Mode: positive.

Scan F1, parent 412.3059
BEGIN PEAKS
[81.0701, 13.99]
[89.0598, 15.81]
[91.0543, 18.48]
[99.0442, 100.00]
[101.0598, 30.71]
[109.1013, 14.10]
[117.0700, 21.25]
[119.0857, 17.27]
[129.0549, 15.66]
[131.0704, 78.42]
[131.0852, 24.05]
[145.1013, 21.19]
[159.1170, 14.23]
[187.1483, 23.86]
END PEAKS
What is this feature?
Ion formula C23H42NO5+; adduct and structure open. (p = 0.99). Retention 627 s.
Peaks: 81.0701: C6H9+; 91.0543: C7H7+; 99.0442: C5H7O2+; 101.0598: C5H9O2+; 109.1013: C8H13+; 117.0700: C9H9+; 119.0857: C9H11+; 129.0549: C6H9O3+; 131.0704: C6H11O3+; 131.0852: C10H11+; 159.1170: C12H15+; 187.1483: C14H19+

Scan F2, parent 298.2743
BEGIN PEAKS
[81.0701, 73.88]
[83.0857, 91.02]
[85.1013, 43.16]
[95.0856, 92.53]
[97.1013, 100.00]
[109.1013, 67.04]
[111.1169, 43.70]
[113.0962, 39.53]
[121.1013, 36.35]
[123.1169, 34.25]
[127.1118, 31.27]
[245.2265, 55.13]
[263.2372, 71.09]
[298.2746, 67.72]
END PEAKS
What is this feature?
Ion formula C18H36NO2+; adduct and structure open. (p = 1.00). Retention 617 s.
Peaks: 81.0701: C6H9+; 83.0857: C6H11+; 85.1013: C6H13+; 95.0856: C7H11+; 97.1013: C7H13+; 109.1013: C8H13+; 111.1169: C8H15+; 113.0962: C7H13O+; 121.1013: C9H13+; 123.1169: C9H15+; 127.1118: C8H15O+; 245.2265: C18H29+ loss of 2 H2O + NH3; 263.2372: C18H31O+ loss of H2O + NH3; 298.2746: precursor

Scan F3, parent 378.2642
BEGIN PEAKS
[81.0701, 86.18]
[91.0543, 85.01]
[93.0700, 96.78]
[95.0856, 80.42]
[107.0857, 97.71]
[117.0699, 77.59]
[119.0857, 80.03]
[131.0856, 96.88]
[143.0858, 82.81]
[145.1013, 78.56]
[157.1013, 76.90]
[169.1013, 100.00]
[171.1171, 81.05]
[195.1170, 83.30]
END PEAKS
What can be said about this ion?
Likely formula C22H32O4 ([M+NH4]+, ion C22H36NO4+). (p = 0.93). Retention 580 s.
Chance of each structure for C22H32O4 [M+NH4]+: Iloprost, CC#CCC(C)C(O)C=CC1C(O)CC2CC(=CCCCC(=O)O)CC21 46%; not listed 54%
Peaks: 81.0701: C6H9+; 91.0543: C7H7+; 93.0700: C7H9+; 95.0856: C7H11+; 107.0857: C8H11+; 117.0699: C9H9+; 119.0857: C9H11+; 131.0856: C10H11+; 143.0858: C11H11+; 157.1013: C12H13+; 169.1013: C13H13+; 171.1171: C13H15+; 195.1170: C15H15+

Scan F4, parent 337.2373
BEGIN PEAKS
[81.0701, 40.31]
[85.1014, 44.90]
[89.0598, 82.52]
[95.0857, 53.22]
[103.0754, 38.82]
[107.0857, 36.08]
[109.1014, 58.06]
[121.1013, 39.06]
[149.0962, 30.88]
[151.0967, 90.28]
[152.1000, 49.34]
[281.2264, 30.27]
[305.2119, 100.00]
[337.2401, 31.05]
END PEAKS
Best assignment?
Likely formula C20H32O4 ([M+H]+, ion C20H33O4+). (p = 0.91). Retention 646 s.
Peaks: 81.0701: C6H9+; 85.1014: C6H13+; 95.0857: C7H11+; 103.0754: C5H11O2+; 107.0857: C8H11+; 109.1014: C8H13+; 121.1013: C9H13+; 149.0962: C10H13O+; 151.0967: C6H15O4+; 305.2119: C19H29O3+ loss of CH4O; 337.2401: precursor

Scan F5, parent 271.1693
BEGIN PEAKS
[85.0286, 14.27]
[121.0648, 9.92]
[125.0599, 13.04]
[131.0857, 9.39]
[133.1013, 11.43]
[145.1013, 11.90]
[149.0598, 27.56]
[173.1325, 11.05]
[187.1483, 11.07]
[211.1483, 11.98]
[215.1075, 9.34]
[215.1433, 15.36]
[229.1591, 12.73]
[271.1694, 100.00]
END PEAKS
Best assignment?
Ion formula C18H23O2+; adduct and structure open. (p = 1.00). Retention 639 s.
Peaks: 85.0286: C4H5O2+; 121.0648: C8H9O+; 125.0599: C7H9O2+; 131.0857: C10H11+; 133.1013: C10H13+; 149.0598: C9H9O2+; 173.1325: C13H17+ loss of C5H6O2; 187.1483: C14H19+ loss of C4H4O2; 211.1483: C16H19+ loss of C2H4O2; 215.1075: C14H15O2+ loss of C4H8; 215.1433: C15H19O+ loss of C3H4O; 229.1591: C16H21O+ loss of C2H2O; 271.1694: precursor

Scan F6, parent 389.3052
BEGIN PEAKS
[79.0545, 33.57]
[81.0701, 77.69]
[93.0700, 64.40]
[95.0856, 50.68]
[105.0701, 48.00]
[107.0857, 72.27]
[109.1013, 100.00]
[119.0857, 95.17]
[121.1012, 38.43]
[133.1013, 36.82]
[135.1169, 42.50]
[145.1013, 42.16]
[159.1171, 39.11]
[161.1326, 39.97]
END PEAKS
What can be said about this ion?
Likely formula C25H40O3 ([M+H]+, ion C25H41O3+). (p = 0.71). Retention 652 s.
Peaks: 79.0545: C6H7+; 81.0701: C6H9+; 93.0700: C7H9+; 95.0856: C7H11+; 105.0701: C8H9+; 107.0857: C8H11+; 109.1013: C8H13+; 119.0857: C9H11+; 121.1012: C9H13+; 133.1013: C10H13+; 135.1169: C10H15+; 159.1171: C12H15+; 161.1326: C12H17+

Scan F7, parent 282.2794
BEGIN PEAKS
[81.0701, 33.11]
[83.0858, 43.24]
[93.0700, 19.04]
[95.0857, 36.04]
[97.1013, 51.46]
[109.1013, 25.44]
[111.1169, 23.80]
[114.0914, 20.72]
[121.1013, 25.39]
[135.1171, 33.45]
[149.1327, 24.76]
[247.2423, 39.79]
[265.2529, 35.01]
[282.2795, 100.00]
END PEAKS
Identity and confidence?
Ion formula C18H36NO+; adduct and structure open. Class: Fatty Acyls. Possibly formed in the source. (p = 1.00). Retention 616 s.
Peaks: 81.0701: C6H9+; 83.0858: C6H11+; 93.0700: C7H9+; 95.0857: C7H11+; 97.1013: C7H13+; 109.1013: C8H13+; 111.1169: C8H15+; 114.0914: C6H12NO+; 121.1013: C9H13+; 135.1171: C10H15+; 149.1327: C11H17+; 247.2423: C18H31+ loss of H2O + NH3; 265.2529: C18H33O+ loss of NH3; 282.2795: precursor

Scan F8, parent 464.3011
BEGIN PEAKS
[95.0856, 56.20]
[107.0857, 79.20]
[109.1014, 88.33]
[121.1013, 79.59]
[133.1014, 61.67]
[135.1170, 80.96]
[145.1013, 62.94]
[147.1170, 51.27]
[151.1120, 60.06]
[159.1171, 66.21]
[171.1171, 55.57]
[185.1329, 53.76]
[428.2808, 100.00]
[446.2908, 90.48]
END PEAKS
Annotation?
Likely formula C26H41NO6 ([M+H]+, ion C26H42NO6+). (p = 0.88). Retention 592 s.
Peaks: 95.0856: C7H11+; 107.0857: C8H11+; 109.1014: C8H13+; 121.1013: C9H13+; 133.1014: C10H13+; 135.1170: C10H15+; 147.1170: C11H15+; 151.1120: C10H15O+; 159.1171: C12H15+; 171.1171: C13H15+; 185.1329: C14H17+; 428.2808: C26H38NO4+ loss of 2 H2O; 446.2908: C26H40NO5+ loss of H2O

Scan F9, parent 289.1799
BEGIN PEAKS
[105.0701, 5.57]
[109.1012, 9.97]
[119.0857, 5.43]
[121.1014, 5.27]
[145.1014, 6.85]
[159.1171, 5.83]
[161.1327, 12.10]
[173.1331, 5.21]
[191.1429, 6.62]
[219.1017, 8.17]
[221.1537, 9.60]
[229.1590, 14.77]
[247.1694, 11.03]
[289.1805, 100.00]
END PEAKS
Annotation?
Ion formula C18H25O3+; adduct and structure open. (p = 1.00). Retention 629 s.
Peaks: 105.0701: C8H9+; 109.1012: C8H13+; 119.0857: C9H11+; 121.1014: C9H13+; 159.1171: C12H15+; 161.1327: C12H17+; 173.1331: C13H17+; 191.1429: C13H19O+ loss of C5H6O2; 219.1017: C13H15O3+ loss of C5H10; 221.1537: C14H21O2+ loss of C4H4O; 229.1590: C16H21O+ loss of C2H4O2; 247.1694: C16H23O2+ loss of C2H2O; 289.1805: precursor

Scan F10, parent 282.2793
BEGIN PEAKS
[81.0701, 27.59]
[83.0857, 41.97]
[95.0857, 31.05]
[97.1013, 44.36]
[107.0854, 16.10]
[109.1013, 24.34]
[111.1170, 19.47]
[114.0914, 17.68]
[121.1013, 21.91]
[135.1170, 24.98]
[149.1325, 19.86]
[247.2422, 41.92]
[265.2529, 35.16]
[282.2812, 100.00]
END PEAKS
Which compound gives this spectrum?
[M+H]+ of FA 18:1 amide, C18H35NO; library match, given at the level the spectrum supports. Double-bond position and branching are not determined. (fatty acid amide). Retention 623 s.
Peaks: 81.0701: C6H9+; 83.0857: C6H11+; 95.0857: C7H11+; 97.1013: C7H13+; 107.0854: C8H11+; 109.1013: C8H13+; 111.1170: C8H15+; 114.0914: C6H12NO+; 121.1013: C9H13+; 135.1170: C10H15+; 149.1325: C11H17+; 247.2422: C18H31+ loss of H2O + NH3; 265.2529: C18H33O+ loss of NH3; 282.2812: precursor

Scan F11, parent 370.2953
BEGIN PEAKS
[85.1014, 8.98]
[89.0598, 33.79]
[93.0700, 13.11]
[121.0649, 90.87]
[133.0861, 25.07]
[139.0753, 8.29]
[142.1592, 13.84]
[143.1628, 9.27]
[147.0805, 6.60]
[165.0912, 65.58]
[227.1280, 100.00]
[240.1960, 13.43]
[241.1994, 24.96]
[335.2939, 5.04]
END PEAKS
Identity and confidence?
Ion formula C21H40NO4+; adduct and structure open. (p = 1.00). Retention 641 s.
Peaks: 85.1014: C6H13+; 93.0700: C7H9+; 121.0649: C8H9O+; 139.0753: C8H11O2+; 147.0805: C10H11O+; 165.0912: C10H13O2+; 227.1280: C12H19O4+; 240.1960: C14H26NO2+

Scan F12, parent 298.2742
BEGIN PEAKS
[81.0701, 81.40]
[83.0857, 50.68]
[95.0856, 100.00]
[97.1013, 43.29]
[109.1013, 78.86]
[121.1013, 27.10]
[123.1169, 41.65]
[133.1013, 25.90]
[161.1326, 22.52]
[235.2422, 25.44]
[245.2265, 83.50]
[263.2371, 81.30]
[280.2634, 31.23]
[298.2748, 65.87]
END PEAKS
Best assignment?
Ion formula C18H36NO2+; adduct and structure open. Class: Fatty Acyls. (p = 1.00). Retention 632 s.
Peaks: 81.0701: C6H9+; 83.0857: C6H11+; 95.0856: C7H11+; 97.1013: C7H13+; 109.1013: C8H13+; 121.1013: C9H13+; 123.1169: C9H15+; 133.1013: C10H13+; 161.1326: C12H17+; 235.2422: C17H31+ loss of CH5NO2; 245.2265: C18H29+ loss of 2 H2O + NH3; 263.2371: C18H31O+ loss of H2O + NH3; 280.2634: C18H34NO+ loss of H2O; 298.2748: precursor

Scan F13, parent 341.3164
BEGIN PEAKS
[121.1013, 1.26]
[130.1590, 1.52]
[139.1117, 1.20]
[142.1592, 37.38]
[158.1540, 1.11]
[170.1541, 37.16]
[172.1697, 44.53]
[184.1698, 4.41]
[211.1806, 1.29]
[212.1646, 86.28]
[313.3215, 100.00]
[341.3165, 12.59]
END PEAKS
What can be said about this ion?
Likely formula C20H40N2O2 ([M+H]+, ion C20H41N2O2+). (p = 0.99). Retention 628 s.
Peaks: 142.1592: C9H20N+; 170.1541: C10H20NO+; 172.1697: C10H22NO+; 184.1698: C11H22NO+; 212.1646: C12H22NO2+; 313.3215: C19H41N2O+ loss of CO; 341.3165: precursor

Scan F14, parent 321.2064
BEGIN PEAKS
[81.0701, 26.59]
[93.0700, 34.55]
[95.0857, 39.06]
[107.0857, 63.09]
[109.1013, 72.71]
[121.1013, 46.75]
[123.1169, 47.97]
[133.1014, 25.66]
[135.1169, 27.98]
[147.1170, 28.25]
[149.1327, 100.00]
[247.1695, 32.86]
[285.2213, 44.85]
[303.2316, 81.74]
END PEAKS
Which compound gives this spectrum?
Ion formula C19H29O4+; adduct and structure open. (p = 1.00). Retention 606 s.
Peaks: 81.0701: C6H9+; 93.0700: C7H9+; 95.0857: C7H11+; 107.0857: C8H11+; 109.1013: C8H13+; 121.1013: C9H13+; 123.1169: C9H15+; 133.1014: C10H13+; 135.1169: C10H15+; 147.1170: C11H15+; 149.1327: C11H17+; 247.1695: C16H23O2+ loss of C3H6O2

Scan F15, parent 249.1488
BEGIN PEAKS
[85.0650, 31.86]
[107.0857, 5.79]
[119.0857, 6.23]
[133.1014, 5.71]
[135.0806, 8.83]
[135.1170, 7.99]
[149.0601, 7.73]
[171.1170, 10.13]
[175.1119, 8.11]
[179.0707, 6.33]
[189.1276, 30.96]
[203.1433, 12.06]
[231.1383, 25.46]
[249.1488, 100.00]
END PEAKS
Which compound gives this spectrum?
Ion formula C15H21O3+; adduct and structure open. (p = 1.00). Retention 581 s.
Peaks: 85.0650: C5H9O+; 107.0857: C8H11+; 119.0857: C9H11+; 133.1014: C10H13+; 135.0806: C9H11O+; 135.1170: C10H15+; 149.0601: C9H9O2+; 171.1170: C13H15+ loss of C2H6O3; 175.1119: C12H15O+ loss of C3H6O2; 179.0707: C10H11O3+ loss of C5H10; 189.1276: C13H17O+ loss of C2H4O2; 203.1433: C14H19O+ loss of CH2O2; 231.1383: C15H19O2+ loss of H2O; 249.1488: precursor

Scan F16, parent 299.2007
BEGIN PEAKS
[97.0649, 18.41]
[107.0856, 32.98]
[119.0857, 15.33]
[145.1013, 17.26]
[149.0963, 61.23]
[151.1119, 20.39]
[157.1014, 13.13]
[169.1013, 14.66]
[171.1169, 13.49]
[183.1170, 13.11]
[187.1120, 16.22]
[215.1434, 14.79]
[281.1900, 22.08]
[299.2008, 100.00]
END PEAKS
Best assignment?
Ion formula C20H27O2+; adduct and structure open. (p = 1.00). Retention 607 s.
Peaks: 97.0649: C6H9O+; 107.0856: C8H11+; 119.0857: C9H11+; 149.0963: C10H13O+; 151.1119: C10H15O+; 157.1014: C12H13+; 169.1013: C13H13+; 171.1169: C13H15+; 183.1170: C14H15+; 187.1120: C13H15O+; 215.1434: C15H19O+ loss of C5H8O; 281.1900: C20H25O+ loss of H2O; 299.2008: precursor

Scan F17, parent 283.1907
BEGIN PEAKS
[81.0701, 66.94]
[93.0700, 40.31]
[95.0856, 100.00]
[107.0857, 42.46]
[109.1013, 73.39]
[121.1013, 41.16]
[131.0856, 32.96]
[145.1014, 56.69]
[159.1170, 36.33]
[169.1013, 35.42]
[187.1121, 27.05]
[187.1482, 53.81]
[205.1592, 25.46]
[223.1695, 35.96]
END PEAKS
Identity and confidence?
Ion formula C16H27O4+; adduct and structure open. (p = 1.00). Retention 592 s.
Peaks: 81.0701: C6H9+; 93.0700: C7H9+; 95.0856: C7H11+; 107.0857: C8H11+; 109.1013: C8H13+; 121.1013: C9H13+; 131.0856: C10H11+; 169.1013: C13H13+; 187.1121: C13H15O+ loss of C3H12O3; 187.1482: C14H19+ loss of C2H8O4; 205.1592: C14H21O+ loss of C2H6O3; 223.1695: C14H23O2+ loss of C2H4O2

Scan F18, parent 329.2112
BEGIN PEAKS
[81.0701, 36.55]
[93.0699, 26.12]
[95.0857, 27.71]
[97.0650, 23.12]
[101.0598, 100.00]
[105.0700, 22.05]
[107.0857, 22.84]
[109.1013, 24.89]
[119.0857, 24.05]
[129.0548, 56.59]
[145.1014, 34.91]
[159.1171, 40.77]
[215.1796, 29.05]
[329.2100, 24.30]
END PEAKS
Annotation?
Ion formula C21H29O3+; adduct and structure open. (p = 1.00). Retention 644 s.
Peaks: 81.0701: C6H9+; 93.0699: C7H9+; 95.0857: C7H11+; 97.0650: C6H9O+; 101.0598: C5H9O2+; 105.0700: C8H9+; 107.0857: C8H11+; 109.1013: C8H13+; 119.0857: C9H11+; 129.0548: C6H9O3+; 159.1171: C12H15+; 215.1796: C16H23+; 329.2100: precursor

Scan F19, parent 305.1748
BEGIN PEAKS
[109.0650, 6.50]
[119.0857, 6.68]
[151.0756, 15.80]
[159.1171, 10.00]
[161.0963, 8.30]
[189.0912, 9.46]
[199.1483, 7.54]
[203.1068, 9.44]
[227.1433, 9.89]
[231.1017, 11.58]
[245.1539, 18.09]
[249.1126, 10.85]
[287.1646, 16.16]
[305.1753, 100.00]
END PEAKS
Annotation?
Ion formula C18H25O4+; adduct and structure open. (p = 1.00). Retention 561 s.
Peaks: 109.0650: C7H9O+; 119.0857: C9H11+; 151.0756: C9H11O2+; 159.1171: C12H15+; 161.0963: C11H13O+; 189.0912: C12H13O2+; 199.1483: C15H19+; 203.1068: C13H15O2+; 227.1433: C16H19O+ loss of C2H6O3; 231.1017: C14H15O3+ loss of C4H10O; 245.1539: C16H21O2+ loss of C2H4O2; 249.1126: C14H17O4+ loss of C4H8; 287.1646: C18H23O3+ loss of H2O; 305.1753: precursor

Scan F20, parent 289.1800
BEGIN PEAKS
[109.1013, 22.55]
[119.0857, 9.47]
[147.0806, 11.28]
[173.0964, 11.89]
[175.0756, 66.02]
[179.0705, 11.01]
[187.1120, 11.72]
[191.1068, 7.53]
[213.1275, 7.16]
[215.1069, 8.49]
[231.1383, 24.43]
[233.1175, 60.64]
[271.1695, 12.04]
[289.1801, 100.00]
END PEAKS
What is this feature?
Ion formula C18H25O3+; adduct and structure open. Class: Prenol lipids. Possibly formed in the source. (p = 1.00). Retention 570 s.
Peaks: 109.1013: C8H13+; 119.0857: C9H11+; 147.0806: C10H11O+; 173.0964: C12H13O+; 175.0756: C11H11O2+; 179.0705: C10H11O3+; 187.1120: C13H15O+; 191.1068: C12H15O2+ loss of C6H10O; 213.1275: C15H17O+ loss of C3H8O2; 215.1069: C14H15O2+ loss of C4H10O; 231.1383: C15H19O2+ loss of C3H6O; 233.1175: C14H17O3+ loss of C4H8; 271.1695: C18H23O2+ loss of H2O; 289.1801: precursor

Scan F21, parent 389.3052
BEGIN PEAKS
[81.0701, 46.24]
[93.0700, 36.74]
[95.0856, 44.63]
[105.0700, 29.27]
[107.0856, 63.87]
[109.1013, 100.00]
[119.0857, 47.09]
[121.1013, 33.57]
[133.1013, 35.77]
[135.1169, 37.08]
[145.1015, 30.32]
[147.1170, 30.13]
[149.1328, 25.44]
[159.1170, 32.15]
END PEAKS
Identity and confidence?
Likely formula C25H40O3 ([M+H]+, ion C25H41O3+). (p = 0.71). Retention 640 s.
Peaks: 81.0701: C6H9+; 93.0700: C7H9+; 95.0856: C7H11+; 105.0700: C8H9+; 107.0856: C8H11+; 109.1013: C8H13+; 119.0857: C9H11+; 121.1013: C9H13+; 133.1013: C10H13+; 135.1169: C10H15+; 147.1170: C11H15+; 149.1328: C11H17+; 159.1170: C12H15+

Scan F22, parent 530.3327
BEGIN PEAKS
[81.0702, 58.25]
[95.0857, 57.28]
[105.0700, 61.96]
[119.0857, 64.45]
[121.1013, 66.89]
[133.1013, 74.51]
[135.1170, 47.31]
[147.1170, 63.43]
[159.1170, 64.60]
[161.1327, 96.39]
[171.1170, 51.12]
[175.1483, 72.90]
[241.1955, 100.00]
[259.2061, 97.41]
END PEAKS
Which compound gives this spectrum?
Ion formula C27H48NO9+; adduct and structure open. (p = 0.97). Retention 579 s.
Peaks: 81.0702: C6H9+; 95.0857: C7H11+; 105.0700: C8H9+; 119.0857: C9H11+; 121.1013: C9H13+; 133.1013: C10H13+; 135.1170: C10H15+; 147.1170: C11H15+; 159.1170: C12H15+; 161.1327: C12H17+; 171.1170: C13H15+; 175.1483: C13H19+; 241.1955: C18H25+; 259.2061: C18H27O+

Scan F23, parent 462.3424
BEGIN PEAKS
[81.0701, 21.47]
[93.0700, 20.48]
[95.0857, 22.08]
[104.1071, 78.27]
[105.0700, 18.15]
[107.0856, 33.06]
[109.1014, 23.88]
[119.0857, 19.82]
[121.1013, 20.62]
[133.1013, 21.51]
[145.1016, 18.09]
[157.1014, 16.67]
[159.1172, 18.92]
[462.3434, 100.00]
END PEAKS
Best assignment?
Ion formula C24H48NO7+; adduct and structure open. Another ion of the same compound would help confirm this. (p = 0.92). Retention 567 s.
Peaks: 81.0701: C6H9+; 93.0700: C7H9+; 95.0857: C7H11+; 104.1071: C5H14NO+; 105.0700: C8H9+; 107.0856: C8H11+; 109.1014: C8H13+; 119.0857: C9H11+; 121.1013: C9H13+; 133.1013: C10H13+; 157.1014: C12H13+; 159.1172: C12H15+; 462.3434: precursor

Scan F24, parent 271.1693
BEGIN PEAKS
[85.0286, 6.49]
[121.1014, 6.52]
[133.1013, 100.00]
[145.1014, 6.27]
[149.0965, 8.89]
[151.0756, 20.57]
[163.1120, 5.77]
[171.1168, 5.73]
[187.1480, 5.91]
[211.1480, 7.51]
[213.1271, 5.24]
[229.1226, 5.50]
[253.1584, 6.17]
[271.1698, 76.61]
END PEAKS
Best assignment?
Ion formula C18H23O2+; adduct and structure open. (p = 0.99). Retention 628 s.
Peaks: 85.0286: C4H5O2+; 121.1014: C9H13+; 133.1013: C10H13+; 149.0965: C10H13O+; 151.0756: C9H11O2+; 163.1120: C11H15O+; 171.1168: C13H15+; 187.1480: C14H19+ loss of C4H4O2; 211.1480: C16H19+ loss of C2H4O2; 213.1271: C15H17O+ loss of C3H6O; 229.1226: C15H17O2+ loss of C3H6; 253.1584: C18H21O+ loss of H2O; 271.1698: precursor

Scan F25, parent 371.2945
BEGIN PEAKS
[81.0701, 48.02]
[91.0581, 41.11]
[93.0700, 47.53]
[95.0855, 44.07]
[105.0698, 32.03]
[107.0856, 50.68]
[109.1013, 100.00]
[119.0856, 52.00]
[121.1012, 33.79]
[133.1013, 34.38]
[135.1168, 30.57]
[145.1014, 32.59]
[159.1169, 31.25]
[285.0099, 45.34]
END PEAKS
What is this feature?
Ion formula C25H39O2+; adduct and structure open. (p = 1.00). Retention 649 s.
Peaks: 81.0701: C6H9+; 93.0700: C7H9+; 95.0855: C7H11+; 105.0698: C8H9+; 107.0856: C8H11+; 109.1013: C8H13+; 119.0856: C9H11+; 121.1012: C9H13+; 133.1013: C10H13+; 135.1168: C10H15+; 159.1169: C12H15+

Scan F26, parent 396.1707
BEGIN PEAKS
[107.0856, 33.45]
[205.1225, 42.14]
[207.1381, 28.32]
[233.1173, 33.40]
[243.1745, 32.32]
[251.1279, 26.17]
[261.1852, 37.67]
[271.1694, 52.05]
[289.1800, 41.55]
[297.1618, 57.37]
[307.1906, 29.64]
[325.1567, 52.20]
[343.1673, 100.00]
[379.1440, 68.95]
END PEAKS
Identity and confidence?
Ion formula C18H32Cl2NO4+; adduct and structure open. (p = 0.91). Retention 603 s.
Peaks: 107.0856: C8H11+; 205.1225: C13H17O2+; 207.1381: C13H19O2+; 243.1745: C17H23O+; 261.1852: C17H25O2+; 297.1618: C17H26ClO2+ loss of CH6ClNO2; 379.1440: C18H29Cl2O4+ loss of NH3

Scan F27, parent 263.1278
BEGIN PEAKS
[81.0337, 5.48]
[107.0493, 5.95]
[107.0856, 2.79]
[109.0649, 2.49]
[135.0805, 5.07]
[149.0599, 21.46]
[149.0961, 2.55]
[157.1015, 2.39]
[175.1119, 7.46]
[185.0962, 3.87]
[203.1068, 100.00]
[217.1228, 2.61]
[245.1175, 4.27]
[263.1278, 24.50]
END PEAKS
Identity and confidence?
Ion formula C15H19O4+; adduct and structure open. (p = 1.00). Retention 567 s.
Peaks: 81.0337: C5H5O+; 107.0493: C7H7O+; 135.0805: C9H11O+; 149.0599: C9H9O2+; 175.1119: C12H15O+ loss of C3H4O3; 203.1068: C13H15O2+ loss of C2H4O2; 245.1175: C15H17O3+ loss of H2O; 263.1278: precursor

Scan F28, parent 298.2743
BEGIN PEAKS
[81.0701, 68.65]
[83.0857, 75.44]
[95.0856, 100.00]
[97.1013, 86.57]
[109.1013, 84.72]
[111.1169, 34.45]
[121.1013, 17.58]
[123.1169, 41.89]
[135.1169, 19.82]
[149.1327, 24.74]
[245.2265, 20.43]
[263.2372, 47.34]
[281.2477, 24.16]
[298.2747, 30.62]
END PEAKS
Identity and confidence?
Ion formula C18H36NO2+; adduct and structure open. Class: Fatty Acyls. (p = 1.00). Retention 612 s.
Peaks: 81.0701: C6H9+; 83.0857: C6H11+; 95.0856: C7H11+; 97.1013: C7H13+; 109.1013: C8H13+; 111.1169: C8H15+; 121.1013: C9H13+; 123.1169: C9H15+; 135.1169: C10H15+; 149.1327: C11H17+; 245.2265: C18H29+ loss of 2 H2O + NH3; 263.2372: C18H31O+ loss of H2O + NH3; 281.2477: C18H33O2+ loss of NH3; 298.2747: precursor

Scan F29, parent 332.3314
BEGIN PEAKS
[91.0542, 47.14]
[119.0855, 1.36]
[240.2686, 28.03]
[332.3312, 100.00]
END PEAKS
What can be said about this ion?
[M]+ of C23H42N: Benzyl-dimethyl-tetradecylammonium, CCCCCCCCCCCCCC[N+](C)(C)Cc1ccccc1, or an isomer much like it. Class: Benzene and substituted derivatives. (p = 0.99). Retention 603 s.
Chance of each structure for C23H42N [M]+: Benzyl-dimethyl-tetradecylammonium, CCCCCCCCCCCCCC[N+](C)(C)Cc1ccccc1 99%; not listed 1%
Peaks: 91.0542: C7H7+; 240.2686: C16H34N+ loss of C7H8; 332.3312: precursor

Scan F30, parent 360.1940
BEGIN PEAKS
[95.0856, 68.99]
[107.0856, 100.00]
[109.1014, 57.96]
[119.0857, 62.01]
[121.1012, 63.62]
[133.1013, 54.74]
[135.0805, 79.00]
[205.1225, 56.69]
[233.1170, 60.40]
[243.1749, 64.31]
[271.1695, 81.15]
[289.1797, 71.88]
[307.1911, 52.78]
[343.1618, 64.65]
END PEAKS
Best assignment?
Ion formula C18H31ClNO4+; adduct and structure open. (p = 0.91). Retention 602 s.
Peaks: 95.0856: C7H11+; 107.0856: C8H11+; 109.1014: C8H13+; 119.0857: C9H11+; 121.1012: C9H13+; 133.1013: C10H13+; 135.0805: C9H11O+; 243.1749: C17H23O+

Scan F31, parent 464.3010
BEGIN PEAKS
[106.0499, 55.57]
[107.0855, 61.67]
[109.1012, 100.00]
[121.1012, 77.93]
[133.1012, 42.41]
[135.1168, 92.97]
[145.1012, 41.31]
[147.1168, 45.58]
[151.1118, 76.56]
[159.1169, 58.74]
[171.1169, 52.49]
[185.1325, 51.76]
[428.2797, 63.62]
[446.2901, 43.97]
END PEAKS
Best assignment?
Ion formula C26H42NO6+; adduct and structure open. (p = 1.00). Retention 563 s.
Peaks: 106.0499: C3H8NO3+; 107.0855: C8H11+; 109.1012: C8H13+; 121.1012: C9H13+; 133.1012: C10H13+; 135.1168: C10H15+; 147.1168: C11H15+; 151.1118: C10H15O+; 159.1169: C12H15+; 171.1169: C13H15+; 185.1325: C14H17+; 428.2797: C26H38NO4+ loss of 2 H2O; 446.2901: C26H40NO5+ loss of H2O

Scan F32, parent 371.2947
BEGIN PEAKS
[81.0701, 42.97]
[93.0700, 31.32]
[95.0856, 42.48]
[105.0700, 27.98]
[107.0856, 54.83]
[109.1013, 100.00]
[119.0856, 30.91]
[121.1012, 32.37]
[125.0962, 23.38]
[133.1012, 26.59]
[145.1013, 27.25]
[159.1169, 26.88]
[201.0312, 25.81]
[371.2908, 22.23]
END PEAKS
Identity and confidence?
Ion formula C25H39O2+; adduct and structure open. (p = 1.00). Retention 627 s.
Peaks: 81.0701: C6H9+; 93.0700: C7H9+; 95.0856: C7H11+; 105.0700: C8H9+; 107.0856: C8H11+; 109.1013: C8H13+; 119.0856: C9H11+; 121.1012: C9H13+; 125.0962: C8H13O+; 133.1012: C10H13+; 159.1169: C12H15+; 371.2908: precursor

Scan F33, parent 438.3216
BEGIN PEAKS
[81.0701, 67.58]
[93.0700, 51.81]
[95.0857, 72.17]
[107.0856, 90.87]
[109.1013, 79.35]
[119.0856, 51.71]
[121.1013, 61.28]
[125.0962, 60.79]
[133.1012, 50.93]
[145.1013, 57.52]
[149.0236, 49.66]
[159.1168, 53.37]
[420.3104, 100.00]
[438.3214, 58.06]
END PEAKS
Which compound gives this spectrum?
Ion formula C25H44NO5+; adduct and structure open. (p = 0.99). Retention 634 s.
Peaks: 81.0701: C6H9+; 93.0700: C7H9+; 95.0857: C7H11+; 107.0856: C8H11+; 109.1013: C8H13+; 119.0856: C9H11+; 121.1013: C9H13+; 125.0962: C8H13O+; 133.1012: C10H13+; 149.0236: C8H5O3+; 159.1168: C12H15+; 420.3104: C25H42NO4+ loss of H2O; 438.3214: precursor

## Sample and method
Source given for the study: Ocean Environmental Samples
MS platform: Q Exactive
Study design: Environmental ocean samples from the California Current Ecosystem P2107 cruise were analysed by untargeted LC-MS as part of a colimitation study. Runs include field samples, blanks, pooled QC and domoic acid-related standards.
Method: Q Exactive
Study: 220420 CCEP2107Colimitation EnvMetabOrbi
